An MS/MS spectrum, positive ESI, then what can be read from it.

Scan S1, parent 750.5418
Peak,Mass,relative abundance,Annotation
1,105.070,67,C8H9+
2,109.101,63,C8H13+
3,117.068,62,
4,119.084,95,C9H11+
5,121.101,40,
6,129.055,63,C6H9O3+
7,131.085,48,C10H11+
8,133.102,73,C10H13+
9,135.116,57,C10H15+
10,147.117,43,C11H15+
11,157.099,68,
12,161.133,35,
13,163.148,65,C12H19+
14,171.115,44,C13H15+
15,172.117,45,
16,175.146,42,C13H19+
17,177.161,37,
18,201.162,40,
19,203.179,161,C15H23+
20,269.224,89,C20H29+
21,287.233,39,
22,292.301,116,C20H38N+
23,305.285,63,C21H37O+
24,310.310,35,
25,330.276,93,C22H36NO+
26,361.272,999,C23H37O3+
27,362.275,233,
28,363.279,45,
29,364.264,35,
30,387.290,103,C25H39O3+
31,388.292,47,
32,390.275,328,
33,391.278,71,
34,609.521,110,
35,610.523,51,
36,611.531,57,
Annotation: Lipid PE O-38:6 (C43H76NO7P, [M+H]+); chains and positions are not fixed. Confidence 0.94. tR 759 s.

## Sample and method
Organism: Homo sapiens
MS platform: maXis
Method: organic extract, maXis
Material: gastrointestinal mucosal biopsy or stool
Project: Human dataset
Keywords: Human, Gastrointestinal tract
